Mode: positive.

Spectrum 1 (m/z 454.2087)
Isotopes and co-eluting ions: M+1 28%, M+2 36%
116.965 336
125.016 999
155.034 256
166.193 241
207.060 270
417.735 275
No annotation. Eluted at 178 s. Collision energy 53.

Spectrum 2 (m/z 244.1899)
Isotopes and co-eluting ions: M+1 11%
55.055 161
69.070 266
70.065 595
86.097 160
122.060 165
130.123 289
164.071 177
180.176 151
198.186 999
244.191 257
Likely formula C13H25NO3 ([M+H]+, ion C13H26NO3+). Class: Carboxylic acids and derivatives. Eluted at 220 s. Collision energy 53.
Peak assignments: 55.055 C4H7+ | 69.070 C5H9+ | 70.065 C4H8N+ | 86.097 C5H12N+ | 122.060 C7H8NO+ | 130.123 C7H16NO+ | 198.186 C12H24NO+ (loss of CH2O2) | 244.191 C13H26NO3+ precursor

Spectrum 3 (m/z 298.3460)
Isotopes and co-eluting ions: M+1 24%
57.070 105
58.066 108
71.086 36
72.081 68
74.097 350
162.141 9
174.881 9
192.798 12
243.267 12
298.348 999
The ion is C20H44N+. Class: Organonitrogen compounds. Eluted at 203 s. Collision energy 53.
Peak assignments: 57.070 C4H9+ | 58.066 C3H8N+ | 71.086 C5H11+ | 72.081 C4H10N+ | 74.097 C4H12N+ | 298.348 C20H44N+ precursor

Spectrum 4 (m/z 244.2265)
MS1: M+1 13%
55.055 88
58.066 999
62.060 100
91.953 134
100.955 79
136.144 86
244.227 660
The ion is C14H30NO2+. Eluted at 261 s. Collision energy 53.
Peak assignments: 55.055 C4H7+ | 58.066 C3H8N+ | 62.060 C2H8NO+ | 244.227 C14H30NO2+ precursor

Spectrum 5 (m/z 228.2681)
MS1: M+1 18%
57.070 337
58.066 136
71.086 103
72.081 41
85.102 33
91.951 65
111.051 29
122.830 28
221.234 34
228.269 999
The ion is C15H34N+. Class: Organonitrogen compounds. Eluted at 229 s. Collision energy 53.
Peak assignments: 57.070 C4H9+ | 58.066 C3H8N+ | 71.086 C5H11+ | 72.081 C4H10N+ | 85.102 C6H13+ | 228.269 C15H34N+ precursor

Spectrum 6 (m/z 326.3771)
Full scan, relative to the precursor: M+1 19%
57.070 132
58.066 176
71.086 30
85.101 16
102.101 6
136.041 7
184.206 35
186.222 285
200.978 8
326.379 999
The ion is C22H48N+. Class: Organonitrogen compounds. Eluted at 181 s. Collision energy 53.
Peak assignments: 57.070 C4H9+ | 58.066 C3H8N+ | 71.086 C5H11+ | 85.101 C6H13+ | 184.206 C12H26N+ | 186.222 C12H28N+ | 326.379 C22H48N+ precursor

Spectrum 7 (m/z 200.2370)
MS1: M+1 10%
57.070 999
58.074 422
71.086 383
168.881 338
The ion is C13H30N+. Class: Organonitrogen compounds. Eluted at 239 s. Collision energy 53.
Peak assignments: 57.070 C4H9+ | 71.086 C5H11+

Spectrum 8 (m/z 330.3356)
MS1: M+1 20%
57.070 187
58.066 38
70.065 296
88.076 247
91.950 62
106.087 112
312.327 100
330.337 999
The ion is C20H44NO2+. Eluted at 251 s. Collision energy 53.
Peak assignments: 57.070 C4H9+ | 312.327 C20H42NO+ (loss of H2O) | 330.337 C20H44NO2+ precursor

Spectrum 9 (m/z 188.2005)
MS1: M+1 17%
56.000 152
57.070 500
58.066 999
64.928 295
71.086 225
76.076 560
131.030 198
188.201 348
Likely formula C11H25NO ([M+H]+, ion C11H26NO+). Class: Organonitrogen compounds. Eluted at 264 s. Collision energy 53.
Peak assignments: 57.070 C4H9+ | 58.066 C3H8N+ | 71.086 C5H11+ | 76.076 C3H10NO+ | 188.201 C11H26NO+ precursor

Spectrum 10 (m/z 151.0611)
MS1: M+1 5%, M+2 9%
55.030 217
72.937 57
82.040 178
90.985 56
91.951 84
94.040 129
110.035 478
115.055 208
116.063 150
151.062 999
The ion is C6H7N4O+. Eluted at 222 s. Collision energy 53.
Peak assignments: 55.030 C2H3N2+ (loss of C4H4N2O) | 82.040 C3H4N3+ (loss of C3H3NO) | 94.040 C4H4N3+ (loss of C2H3NO) | 110.035 C4H4N3O+ (loss of C2H3N) | 151.062 C6H7N4O+ precursor

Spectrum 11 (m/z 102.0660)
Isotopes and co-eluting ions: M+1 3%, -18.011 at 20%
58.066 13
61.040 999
The ion is C3H8N3O+. Eluted at 248 s. Collision energy 53.

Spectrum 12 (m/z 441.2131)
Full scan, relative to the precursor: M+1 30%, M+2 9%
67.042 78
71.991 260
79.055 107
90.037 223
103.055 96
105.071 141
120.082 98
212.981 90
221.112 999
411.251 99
The ion is C24H33N4S2+. Class: Benzene and substituted derivatives. Eluted at 232 s. Collision energy 53.
Peak assignments: 71.991 C2H2NS+ | 79.055 C6H7+ | 90.037 C3H8NS+ | 103.055 C8H7+ | 105.071 C8H9+ | 120.082 C8H10N+ | 221.112 C12H17N2S+

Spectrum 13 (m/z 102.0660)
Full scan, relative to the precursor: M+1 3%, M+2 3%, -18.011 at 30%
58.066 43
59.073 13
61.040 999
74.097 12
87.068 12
The ion is C3H8N3O+. Eluted at 271 s. Collision energy 53.

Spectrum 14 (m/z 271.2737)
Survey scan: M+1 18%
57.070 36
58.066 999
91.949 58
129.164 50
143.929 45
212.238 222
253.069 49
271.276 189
Tentative composition C16H35N2O+. Eluted at 268 s. Collision energy 53.
Peak assignments: 58.066 C3H8N+ | 129.164 C9H21+ | 212.238 C14H30N+ (loss of C2H5NO) | 271.276 C16H35N2O+ precursor
Ranked candidates for C16H34N2O [M+H]+: 3-(dodecylamino)butanamide, CCCCCCCCCCCCNC(C)CC(N)=O 0.12 | not listed 0.88

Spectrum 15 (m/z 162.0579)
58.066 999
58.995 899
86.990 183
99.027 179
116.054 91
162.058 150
The ion is C6H12NO2S+. Class: Carboxylic acids and derivatives. Eluted at 216 s. Collision energy 53.
Peak assignments: 58.066 C3H8N+ | 58.995 C2H3S+ | 86.990 C3H3OS+ (loss of C3H9NO) | 99.027 C5H7S+ (loss of CH5NO2) | 116.054 C5H10NS+ (loss of CH2O2) | 162.058 C6H12NO2S+ precursor

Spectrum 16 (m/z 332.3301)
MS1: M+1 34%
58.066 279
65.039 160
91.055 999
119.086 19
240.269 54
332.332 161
The ion is C23H42N+. Class: Benzene and substituted derivatives. Eluted at 187 s. Collision energy 53.
Peak assignments: 58.066 C3H8N+ | 65.039 C5H5+ | 91.055 C7H7+ | 240.269 C16H34N+ (loss of C7H8) | 332.332 C23H42N+ precursor

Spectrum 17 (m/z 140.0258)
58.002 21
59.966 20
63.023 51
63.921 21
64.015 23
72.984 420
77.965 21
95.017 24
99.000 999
Tentative composition C7H7ClN+. Eluted at 188 s. Collision energy 53.
Peak assignments: 63.023 C5H3+ (loss of C2H4ClN) | 72.984 C3H2Cl+ (loss of C4H5N) | 99.000 C5H4Cl+ (loss of C2H3N)

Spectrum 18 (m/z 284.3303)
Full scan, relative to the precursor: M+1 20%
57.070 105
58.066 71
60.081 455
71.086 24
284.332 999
Likely formula C19H42N ([M]+, ion C19H42N+). Class: Organonitrogen compounds. Eluted at 210 s. Collision energy 53.
Peak assignments: 57.070 C4H9+ | 58.066 C3H8N+ | 60.081 C3H10N+ | 71.086 C5H11+ | 284.332 C19H42N+ precursor
Ranked candidates for C19H42N [M]+: cetrimonium, CCCCCCCCCCCCCCCC[N+](C)(C)C 0.18 | not listed 0.82

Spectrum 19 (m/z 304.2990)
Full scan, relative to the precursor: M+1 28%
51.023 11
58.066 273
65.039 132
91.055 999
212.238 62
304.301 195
The ion is C21H38N+. Class: Benzene and substituted derivatives. Eluted at 188 s. Collision energy 53.
Peak assignments: 58.066 C3H8N+ | 65.039 C5H5+ | 91.055 C7H7+ | 212.238 C14H30N+ (loss of C7H8) | 304.301 C21H38N+ precursor

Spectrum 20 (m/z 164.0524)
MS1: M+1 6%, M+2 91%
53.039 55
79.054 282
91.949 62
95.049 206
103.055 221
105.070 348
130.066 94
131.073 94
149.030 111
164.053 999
The ion is C9H10NS+. Eluted at 232 s. Collision energy 53.
Peak assignments: 53.039 C4H5+ | 79.054 C6H7+ (loss of C3H3NS) | 103.055 C8H7+ (loss of CH3NS) | 105.070 C8H9+ (loss of CHNS) | 130.066 C9H8N+ (loss of H2S) | 131.073 C9H9N+• | 149.030 C8H7NS+• | 164.053 C9H10NS+ precursor

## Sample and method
Sample origin: Rattus norvegicus
Acquired on: Thermo Q Exactive Orbitrap
Preparation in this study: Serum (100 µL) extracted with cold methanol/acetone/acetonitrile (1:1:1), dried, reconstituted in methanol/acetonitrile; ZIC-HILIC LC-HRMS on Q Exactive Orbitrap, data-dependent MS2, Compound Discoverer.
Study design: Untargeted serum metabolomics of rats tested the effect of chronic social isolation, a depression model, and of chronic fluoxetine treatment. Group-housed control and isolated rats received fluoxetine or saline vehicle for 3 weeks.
Treatment: fluoxetine
Time: 3 weeks treatment
Dose: 15 mg/kg/day
Health: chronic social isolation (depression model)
Material: serum
Dataset: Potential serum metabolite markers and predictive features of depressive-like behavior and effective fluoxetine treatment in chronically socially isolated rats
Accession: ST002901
